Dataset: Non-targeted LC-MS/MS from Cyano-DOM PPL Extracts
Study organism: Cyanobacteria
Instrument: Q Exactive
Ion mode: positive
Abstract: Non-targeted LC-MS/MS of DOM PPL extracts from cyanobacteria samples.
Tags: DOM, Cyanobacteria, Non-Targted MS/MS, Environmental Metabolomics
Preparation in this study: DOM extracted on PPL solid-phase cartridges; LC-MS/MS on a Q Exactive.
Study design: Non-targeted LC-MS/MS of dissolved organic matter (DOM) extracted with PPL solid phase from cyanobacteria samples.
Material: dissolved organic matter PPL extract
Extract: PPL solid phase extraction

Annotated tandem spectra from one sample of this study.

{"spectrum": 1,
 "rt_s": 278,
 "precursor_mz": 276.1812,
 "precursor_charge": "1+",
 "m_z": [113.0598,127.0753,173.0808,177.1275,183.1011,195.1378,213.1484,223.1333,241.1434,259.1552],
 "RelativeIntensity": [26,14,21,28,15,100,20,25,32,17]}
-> Composition C13H26NO5+; not identified further. Estimated probability 1.00.
Annotated peaks: m/z 113.0598 C6H9O2+; m/z 127.0753 C7H11O2+; m/z 173.0808 C8H13O4+; m/z 177.1275 C12H17O+ loss of CH9NO4; m/z 183.1011 C10H15O3+ loss of C3H11NO2; m/z 195.1378 C12H19O2+ loss of CH7NO3; m/z 213.1484 C12H21O3+ loss of CH5NO2; m/z 223.1333 C13H19O3+ loss of 2 H2O + NH3; m/z 241.1434 C13H21O4+ loss of H2O + NH3; m/z 259.1552 C13H23O5+ loss of NH3

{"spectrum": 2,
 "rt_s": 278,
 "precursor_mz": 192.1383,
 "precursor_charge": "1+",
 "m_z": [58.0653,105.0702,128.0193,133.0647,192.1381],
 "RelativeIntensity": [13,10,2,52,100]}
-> Composition C12H18NO+; not identified further. Estimated probability 0.91.
Possible structures for C12H18NO [M]+ (probability): 0.30 (4-acetylphenyl)methyl-trimethylazanium, CC(=O)c1ccc(C[N+](C)(C)C)cc1; 0.70 something else
Annotated peaks: m/z 58.0653 C3H8N+; m/z 105.0702 C8H9+ loss of C4H9NO; m/z 133.0647 C9H9O+ loss of C3H9N; m/z 192.1381 C12H18NO+ (precursor)

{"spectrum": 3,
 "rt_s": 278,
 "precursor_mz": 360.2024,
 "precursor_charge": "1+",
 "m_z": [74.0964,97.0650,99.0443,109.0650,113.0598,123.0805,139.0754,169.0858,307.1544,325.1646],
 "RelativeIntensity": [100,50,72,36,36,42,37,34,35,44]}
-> Composition C17H30NO7+; not identified further. Estimated probability 0.97.
Annotated peaks: m/z 97.0650 C6H9O+; m/z 99.0443 C5H7O2+; m/z 109.0650 C7H9O+; m/z 113.0598 C6H9O2+; m/z 123.0805 C8H11O+; m/z 139.0754 C8H11O2+; m/z 169.0858 C9H13O3+; m/z 307.1544 C17H23O5+ loss of 2 H2O + NH3; m/z 325.1646 C17H25O6+ loss of H2O + NH3

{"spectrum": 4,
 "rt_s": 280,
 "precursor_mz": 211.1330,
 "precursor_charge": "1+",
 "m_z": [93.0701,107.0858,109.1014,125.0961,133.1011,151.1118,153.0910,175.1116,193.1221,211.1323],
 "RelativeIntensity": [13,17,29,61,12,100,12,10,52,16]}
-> Ion C12H19O3+, likely [M+H]+ of C12H18O3; structure open. Estimated probability 0.76.
Annotated peaks: m/z 93.0701 C7H9+; m/z 107.0858 C8H11+; m/z 109.1014 C8H13+; m/z 125.0961 C8H13O+ loss of C4H6O2; m/z 133.1011 C10H13+ loss of C2H6O3; m/z 151.1118 C10H15O+ loss of C2H4O2; m/z 153.0910 C9H13O2+ loss of C3H6O; m/z 175.1116 C12H15O+ loss of 2 H2O; m/z 193.1221 C12H17O2+ loss of H2O; m/z 211.1323 C12H19O3+ (precursor)

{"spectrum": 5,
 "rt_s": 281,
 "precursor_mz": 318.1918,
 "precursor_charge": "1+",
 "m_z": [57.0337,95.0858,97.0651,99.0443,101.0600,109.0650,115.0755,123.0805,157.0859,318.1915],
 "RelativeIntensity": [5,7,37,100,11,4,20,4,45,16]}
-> Composition C15H28NO6+; not identified further. Estimated probability 0.98.
Annotated peaks: m/z 57.0337 C3H5O+; m/z 95.0858 C7H11+; m/z 97.0651 C6H9O+; m/z 99.0443 C5H7O2+; m/z 101.0600 C5H9O2+; m/z 109.0650 C7H9O+; m/z 115.0755 C6H11O2+; m/z 123.0805 C8H11O+; m/z 157.0859 C8H13O3+; m/z 318.1915 C15H28NO6+ (precursor)

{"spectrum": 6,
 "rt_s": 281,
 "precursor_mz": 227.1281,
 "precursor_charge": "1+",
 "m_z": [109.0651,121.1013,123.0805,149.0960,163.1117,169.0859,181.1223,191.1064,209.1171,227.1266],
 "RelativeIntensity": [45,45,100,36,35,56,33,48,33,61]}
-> Composition C12H19O4+; not identified further. Estimated probability 1.00.
Annotated peaks: m/z 109.0651 C7H9O+; m/z 121.1013 C9H13+; m/z 123.0805 C8H11O+; m/z 149.0960 C10H13O+ loss of C2H6O3; m/z 163.1117 C11H15O+ loss of CH2O2 + H2O; m/z 169.0859 C9H13O3+ loss of C3H6O; m/z 181.1223 C11H17O2+ loss of CH2O2; m/z 191.1064 C12H15O2+ loss of 2 H2O; m/z 209.1171 C12H17O3+ loss of H2O; m/z 227.1266 C12H19O4+ (precursor)

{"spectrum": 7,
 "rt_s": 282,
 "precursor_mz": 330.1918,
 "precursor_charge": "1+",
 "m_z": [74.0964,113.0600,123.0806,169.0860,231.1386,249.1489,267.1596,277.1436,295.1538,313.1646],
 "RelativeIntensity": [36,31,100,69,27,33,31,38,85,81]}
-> Composition C16H28NO6+; not identified further. Estimated probability 1.00.
Annotated peaks: m/z 113.0600 C6H9O2+; m/z 123.0806 C8H11O+; m/z 169.0860 C9H13O3+; m/z 231.1386 C15H19O2+ loss of CH9NO4; m/z 249.1489 C15H21O3+ loss of CH7NO3; m/z 267.1596 C15H23O4+ loss of CH5NO2; m/z 277.1436 C16H21O4+ loss of 2 H2O + NH3; m/z 295.1538 C16H23O5+ loss of H2O + NH3; m/z 313.1646 C16H25O6+ loss of NH3

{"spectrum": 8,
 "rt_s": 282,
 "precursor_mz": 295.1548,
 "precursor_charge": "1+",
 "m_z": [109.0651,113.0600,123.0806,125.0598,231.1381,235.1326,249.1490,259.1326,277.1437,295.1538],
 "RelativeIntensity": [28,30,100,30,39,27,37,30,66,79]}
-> Ion formula probably C16H23O5+. Estimated probability 0.89.
Annotated peaks: m/z 109.0651 C7H9O+; m/z 113.0600 C6H9O2+; m/z 123.0806 C8H11O+; m/z 125.0598 C7H9O2+; m/z 231.1381 C15H19O2+ loss of CH2O2 + H2O; m/z 235.1326 C14H19O3+ loss of C2H4O2; m/z 249.1490 C15H21O3+ loss of CH2O2; m/z 259.1326 C16H19O3+ loss of 2 H2O; m/z 277.1437 C16H21O4+ loss of H2O; m/z 295.1538 C16H23O5+ (precursor)

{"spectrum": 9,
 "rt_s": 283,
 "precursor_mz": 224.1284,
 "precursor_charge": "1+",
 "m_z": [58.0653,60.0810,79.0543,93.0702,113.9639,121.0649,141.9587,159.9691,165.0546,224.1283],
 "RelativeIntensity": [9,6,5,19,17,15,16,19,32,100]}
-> Composition C12H18NO3+; not identified further. Estimated probability 1.00.
Annotated peaks: m/z 58.0653 C3H8N+; m/z 60.0810 C3H10N+; m/z 79.0543 C6H7+; m/z 93.0702 C7H9+; m/z 121.0649 C8H9O+; m/z 165.0546 C9H9O3+ loss of C3H9N; m/z 224.1283 C12H18NO3+ (precursor)

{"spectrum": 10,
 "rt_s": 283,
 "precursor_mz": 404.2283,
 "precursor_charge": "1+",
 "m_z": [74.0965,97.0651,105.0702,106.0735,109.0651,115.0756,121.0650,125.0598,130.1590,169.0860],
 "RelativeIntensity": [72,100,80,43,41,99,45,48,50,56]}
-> Ion formula probably C19H34NO8+. Estimated probability 0.76.
Annotated peaks: m/z 97.0651 C6H9O+; m/z 105.0702 C8H9+; m/z 109.0651 C7H9O+; m/z 115.0756 C6H11O2+; m/z 121.0650 C8H9O+; m/z 125.0598 C7H9O2+; m/z 169.0860 C9H13O3+

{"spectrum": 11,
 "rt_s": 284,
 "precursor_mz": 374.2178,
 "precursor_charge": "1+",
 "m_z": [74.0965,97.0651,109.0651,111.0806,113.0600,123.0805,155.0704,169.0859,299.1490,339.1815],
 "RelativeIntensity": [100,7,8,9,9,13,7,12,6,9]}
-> Composition C18H32NO7+; not identified further. Estimated probability 0.93.
Annotated peaks: m/z 97.0651 C6H9O+; m/z 109.0651 C7H9O+; m/z 111.0806 C7H11O+; m/z 113.0600 C6H9O2+; m/z 123.0805 C8H11O+; m/z 155.0704 C8H11O3+; m/z 169.0859 C9H13O3+; m/z 299.1490 C15H23O6+ loss of C3H9NO; m/z 339.1815 C18H27O6+ loss of H2O + NH3

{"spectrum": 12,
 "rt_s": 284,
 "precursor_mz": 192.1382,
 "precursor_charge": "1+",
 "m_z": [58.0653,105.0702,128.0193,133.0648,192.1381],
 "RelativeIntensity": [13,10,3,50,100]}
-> Composition C12H18NO+; not identified further. Estimated probability 0.91.
Possible structures for C12H18NO [M]+ (probability): 0.30 (4-acetylphenyl)methyl-trimethylazanium, CC(=O)c1ccc(C[N+](C)(C)C)cc1; 0.70 something else
Annotated peaks: m/z 58.0653 C3H8N+; m/z 105.0702 C8H9+ loss of C4H9NO; m/z 133.0648 C9H9O+ loss of C3H9N; m/z 192.1381 C12H18NO+ (precursor)

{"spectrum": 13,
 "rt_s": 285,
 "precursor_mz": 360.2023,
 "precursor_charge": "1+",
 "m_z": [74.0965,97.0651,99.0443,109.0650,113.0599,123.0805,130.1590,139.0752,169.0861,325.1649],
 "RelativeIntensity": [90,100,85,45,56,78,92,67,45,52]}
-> Composition C17H30NO7+; not identified further. Estimated probability 0.97.
Annotated peaks: m/z 97.0651 C6H9O+; m/z 99.0443 C5H7O2+; m/z 109.0650 C7H9O+; m/z 113.0599 C6H9O2+; m/z 123.0805 C8H11O+; m/z 139.0752 C8H11O2+; m/z 169.0861 C9H13O3+; m/z 325.1649 C17H25O6+ loss of H2O + NH3

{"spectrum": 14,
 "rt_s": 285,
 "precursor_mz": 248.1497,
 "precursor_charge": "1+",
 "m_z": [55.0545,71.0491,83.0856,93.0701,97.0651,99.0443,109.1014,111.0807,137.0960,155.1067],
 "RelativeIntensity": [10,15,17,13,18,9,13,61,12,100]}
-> Composition C11H22NO5+; not identified further. Estimated probability 1.00.
Annotated peaks: m/z 55.0545 C4H7+; m/z 71.0491 C4H7O+; m/z 83.0856 C6H11+; m/z 93.0701 C7H9+; m/z 97.0651 C6H9O+; m/z 99.0443 C5H7O2+; m/z 109.1014 C8H13+; m/z 111.0807 C7H11O+; m/z 137.0960 C9H13O+; m/z 155.1067 C9H15O2+ loss of C2H7NO3

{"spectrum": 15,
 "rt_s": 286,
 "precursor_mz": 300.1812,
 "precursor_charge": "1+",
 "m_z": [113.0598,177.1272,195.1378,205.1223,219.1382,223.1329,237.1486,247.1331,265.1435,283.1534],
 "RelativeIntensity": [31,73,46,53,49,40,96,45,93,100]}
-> Composition C15H26NO5+; not identified further. Estimated probability 1.00.
Annotated peaks: m/z 113.0598 C6H9O2+; m/z 177.1272 C12H17O+; m/z 195.1378 C12H19O2+; m/z 205.1223 C13H17O2+ loss of C2H9NO3; m/z 219.1382 C14H19O2+ loss of CH7NO3; m/z 223.1329 C13H19O3+ loss of C2H7NO2; m/z 237.1486 C14H21O3+ loss of CH5NO2; m/z 247.1331 C15H19O3+ loss of 2 H2O + NH3; m/z 265.1435 C15H21O4+ loss of H2O + NH3; m/z 283.1534 C15H23O5+ loss of NH3

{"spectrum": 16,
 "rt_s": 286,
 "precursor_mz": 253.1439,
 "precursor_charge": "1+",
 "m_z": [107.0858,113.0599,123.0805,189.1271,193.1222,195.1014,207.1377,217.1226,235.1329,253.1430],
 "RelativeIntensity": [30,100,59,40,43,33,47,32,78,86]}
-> Level 3: related to the [M+H-H2O]+ ion of artemisinin, CC1CCC2C(C)C(=O)OC3OC4(C)CCC1C32OO4, with -C (-12.0000 Da). That gives C14H21O4+. The link is tentative.
Annotated peaks: m/z 107.0858 C8H11+; m/z 113.0599 C6H9O2+; m/z 123.0805 C8H11O+; m/z 189.1271 C13H17O+ loss of CH2O2 + H2O; m/z 193.1222 C12H17O2+ loss of C2H4O2; m/z 195.1014 C11H15O3+ loss of C3H6O; m/z 207.1377 C13H19O2+ loss of CH2O2; m/z 217.1226 C14H17O2+ loss of 2 H2O; m/z 235.1329 C14H19O3+ loss of H2O; m/z 253.1430 C14H21O4+ (precursor)

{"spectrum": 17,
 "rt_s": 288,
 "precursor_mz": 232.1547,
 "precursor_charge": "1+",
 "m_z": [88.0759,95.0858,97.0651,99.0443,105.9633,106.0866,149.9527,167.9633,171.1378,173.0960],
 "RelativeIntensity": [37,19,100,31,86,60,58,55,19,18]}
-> Composition C11H22NO4+; not identified further. Estimated probability 0.94.
Annotated peaks: m/z 95.0858 C7H11+; m/z 97.0651 C6H9O+; m/z 99.0443 C5H7O2+; m/z 171.1378 C10H19O2+ loss of CH3NO2

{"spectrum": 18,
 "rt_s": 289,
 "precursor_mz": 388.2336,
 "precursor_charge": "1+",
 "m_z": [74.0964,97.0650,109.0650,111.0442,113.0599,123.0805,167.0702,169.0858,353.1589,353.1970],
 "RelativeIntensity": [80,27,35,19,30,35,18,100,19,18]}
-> Composition C19H34NO7+; not identified further. Estimated probability 0.98.
Annotated peaks: m/z 97.0650 C6H9O+; m/z 109.0650 C7H9O+; m/z 111.0442 C6H7O2+; m/z 113.0599 C6H9O2+; m/z 123.0805 C8H11O+; m/z 167.0702 C9H11O3+; m/z 169.0858 C9H13O3+; m/z 353.1970 C19H29O6+ loss of H2O + NH3

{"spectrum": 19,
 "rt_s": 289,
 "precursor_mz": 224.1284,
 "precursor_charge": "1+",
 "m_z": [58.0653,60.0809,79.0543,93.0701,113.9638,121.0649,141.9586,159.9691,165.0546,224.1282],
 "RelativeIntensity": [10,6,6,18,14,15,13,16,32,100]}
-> Composition C12H18NO3+; not identified further. Estimated probability 1.00.
Annotated peaks: m/z 58.0653 C3H8N+; m/z 60.0809 C3H10N+; m/z 79.0543 C6H7+; m/z 93.0701 C7H9+; m/z 121.0649 C8H9O+; m/z 165.0546 C9H9O3+ loss of C3H9N; m/z 224.1282 C12H18NO3+ (precursor)

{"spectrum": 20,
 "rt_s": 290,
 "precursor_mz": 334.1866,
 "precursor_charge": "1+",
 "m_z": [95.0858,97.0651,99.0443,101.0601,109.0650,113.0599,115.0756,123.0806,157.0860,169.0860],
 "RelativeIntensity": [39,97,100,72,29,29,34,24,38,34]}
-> Composition C15H28NO7+; not identified further. Estimated probability 0.95.
Annotated peaks: m/z 95.0858 C7H11+; m/z 97.0651 C6H9O+; m/z 99.0443 C5H7O2+; m/z 101.0601 C5H9O2+; m/z 109.0650 C7H9O+; m/z 113.0599 C6H9O2+; m/z 115.0756 C6H11O2+; m/z 123.0806 C8H11O+; m/z 157.0860 C8H13O3+; m/z 169.0860 C9H13O3+
